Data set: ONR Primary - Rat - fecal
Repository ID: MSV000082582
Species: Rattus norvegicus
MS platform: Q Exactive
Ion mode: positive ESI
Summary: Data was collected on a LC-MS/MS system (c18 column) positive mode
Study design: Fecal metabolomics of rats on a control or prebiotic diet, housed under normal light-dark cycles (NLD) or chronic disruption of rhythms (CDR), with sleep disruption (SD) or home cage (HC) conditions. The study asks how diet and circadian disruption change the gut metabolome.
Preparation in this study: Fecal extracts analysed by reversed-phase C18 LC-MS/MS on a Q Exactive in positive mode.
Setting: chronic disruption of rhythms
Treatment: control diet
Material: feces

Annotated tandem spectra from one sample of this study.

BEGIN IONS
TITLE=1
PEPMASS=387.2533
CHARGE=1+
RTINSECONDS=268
81.0703 7 C6H9+
93.0701 7 C7H9+
95.0858 13 C7H11+
105.0700 6 C8H9+
107.0858 13 C8H11+
119.0860 7 C9H11+
121.1016 11 C9H13+
131.0859 12 C10H11+
133.1011 7 C10H13+
135.1176 5 C10H15+
155.0861 6 C12H11+
157.1014 15 C12H13+
159.1169 15 C12H15+
173.0966 7
173.1324 7 C13H17+
175.1123 13
199.1495 6
201.1628 5
209.1333 6 C16H17+ loss of C8H18O4
243.1381 6 C16H19O2+ loss of C8H16O2
259.1701 6
287.2040 7
323.2365 6
333.2220 6 C24H29O+ loss of 3 H2O
351.2331 54 C24H31O2+ loss of 2 H2O
369.2431 64 C24H33O3+ loss of H2O
370.2449 5
387.2532 100 C24H35O4+ (precursor)
END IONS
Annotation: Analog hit: Digitoxigenin | CC12CCC(O)CC1CCC1C2CCC2(C)C(C3=CC(=O)OC3)CCC12O | [M+H]+ | delta +12.0000 | +C. Likely C24H34O4, observed as [M+H]+. The formula is firmer than the structure.

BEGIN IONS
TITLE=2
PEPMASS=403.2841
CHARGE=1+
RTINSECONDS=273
81.0702 9
93.0701 12
95.0856 26 C7H11+
99.0443 9
105.0701 11 C8H9+
107.0856 24 C8H11+
109.1013 26 C8H13+
119.0858 22 C9H11+
121.1013 32 C9H13+
133.1010 24 C10H13+
137.0963 12 C9H13O+
145.1016 10 C11H13+
147.1171 20 C11H15+
159.1169 45 C12H15+
171.1172 11 C13H15+
173.1333 21 C13H17+
177.1280 21 C12H17O+
235.1699 10
261.1855 13 C17H25O2+ loss of C8H14O2
327.2333 10
345.2428 11
349.2531 34 C25H33O+ loss of 3 H2O
367.2273 13
367.2653 100 C25H35O2+ loss of 2 H2O
368.2661 10
385.2742 98 C25H37O3+ loss of H2O
386.2777 10
403.2886 94 C25H39O4+ (precursor)
END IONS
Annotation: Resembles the [M+H-H2O]+ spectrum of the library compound (CC(CCC(=O)O)C1CCC2C3CC(=O)C4CC(O)CCC4(C)C3CCC12C, m/z 373.2737); the precursor differs by +CH2O. That gives C25H39O4+. The formula is firmer than the structure.

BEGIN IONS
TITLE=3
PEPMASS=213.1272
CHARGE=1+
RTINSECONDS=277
55.0547 4 C4H7+ loss of C11H10O
77.8878 3
88.0760 19
91.9139 5
109.1011 4 C8H13+ loss of C7H4O
121.1131 3
131.0864 4 C10H11+ loss of C5H6O
131.9301 5
141.0002 7
145.0430 4
149.9406 15
157.1018 6 C12H13+ loss of C3H4O
158.0271 4
167.0852 6 C13H11+ loss of C2H6O
171.1176 6 C13H15+ loss of C2H2O
182.1090 40 C14H14+•
183.1168 19 C14H15+ loss of CH2O
213.1272 100 C15H17O+ (precursor)
END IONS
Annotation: Composition C15H17O+; not identified further. Confidence 0.96.

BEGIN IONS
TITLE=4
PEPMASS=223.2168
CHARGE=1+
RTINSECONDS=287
67.0548 5 C5H7+ loss of C9H20N2
81.0703 19 C6H9+ loss of C8H18N2
93.0702 7 C7H9+ loss of C7H18N2
95.0858 30 C7H11+ loss of C7H16N2
107.0855 5 C8H11+ loss of C6H16N2
109.1014 7 C8H13+ loss of C6H14N2
113.9639 5
121.1020 7 C9H13+ loss of C5H14N2
122.0185 4
141.9586 8
153.9588 5
155.9755 7
159.9691 8
165.0555 10
205.1582 6
223.2175 100 C14H27N2+ (precursor)
END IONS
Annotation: Composition C14H27N2+; not identified further. Confidence 0.96.

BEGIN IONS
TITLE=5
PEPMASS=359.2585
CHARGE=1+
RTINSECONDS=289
81.0704 40 C6H9+
85.0650 19 C5H9O+
93.0704 26 C7H9+
95.0854 57 C7H11+
105.0704 33 C8H9+
107.0857 54 C8H11+
109.1018 34 C8H13+
119.0862 27 C9H11+
121.1015 25 C9H13+
125.0966 13
131.0859 13 C10H11+
133.1014 48 C10H13+
135.1166 50 C10H15+
145.1015 51 C11H13+
147.1178 30 C11H15+
149.1331 14 C11H17+
157.1014 15 C12H13+
159.1175 41 C12H15+
161.1333 14 C12H17+ loss of C11H18O3
163.1127 27
173.1339 15
185.1329 16 C14H17+ loss of C9H18O3
199.1493 33 C15H19+ loss of C8H16O3
227.1804 14 C17H23+ loss of C6H12O3
323.2389 33 C23H31O+ loss of 2 H2O
335.1905 24
341.2482 100 C23H33O2+ loss of H2O
359.2593 92 C23H35O3+ (precursor)
END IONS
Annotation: Level 3: related to the [M+H-H2O]+ ion of Deoxycholic acid, CC(CCC(=O)O)C1CCC2C3CCC4CC(O)CCC4(C)C3CC(O)C12C, with -CH4 (-16.0313 Da). Ion formula C23H35O3+. The link is tentative.

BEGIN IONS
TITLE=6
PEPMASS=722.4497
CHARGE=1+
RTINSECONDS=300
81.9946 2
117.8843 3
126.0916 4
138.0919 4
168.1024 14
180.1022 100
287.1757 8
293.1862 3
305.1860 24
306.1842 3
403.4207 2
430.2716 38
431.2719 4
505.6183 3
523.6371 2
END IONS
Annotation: Unknown.

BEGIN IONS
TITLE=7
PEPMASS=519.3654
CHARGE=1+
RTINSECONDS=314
154.8555 2
501.3546 16 C29H50NaO5+ loss of H2O
502.3581 3
519.3685 100 C29H52NaO6+ (precursor)
END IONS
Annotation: Composition C29H52NaO6+; not identified further. Confidence 0.92.

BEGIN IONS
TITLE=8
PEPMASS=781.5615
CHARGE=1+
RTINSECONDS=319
97.0648 4
109.0650 3
109.1011 4
145.1011 2
151.1125 6 C10H15O+
159.1172 10 C12H15+
161.1326 3
173.1323 3
177.1277 2
213.1646 2
229.1583 3
279.2104 3
319.2412 8 C24H31+
337.2528 41 C24H33O+
338.2565 4
355.2637 100 C24H35O2+
356.2680 12
373.2743 25 C24H37O3+
END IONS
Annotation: Composition C48H77O8+; not identified further. Class: Steroids and steroid derivatives. Confidence 1.00.
Candidates for C24H38O4 [2M+H]+, with the chance of each: 12alpha-hydroxy-3-oxo-5beta-cholan-24-oate, CC(CCC(=O)O)C1CCC2C3CCC4CC(=O)CCC4(C)C3CC(O)C12C 0.30; 7alpha-hydroxy-3-oxo-5beta-cholan-24-oate, CC(CCC(=O)O)C1CCC2C3C(O)CC4CC(=O)CCC4(C)C3CCC12C 0.21; 6beta-Hydroxy-3-oxo-5beta-cholan-24-oic Acid, CC(CCC(=O)O)C1CCC2C3CC(O)C4CC(=O)CCC4(C)C3CCC12C 0.05; other 0.44
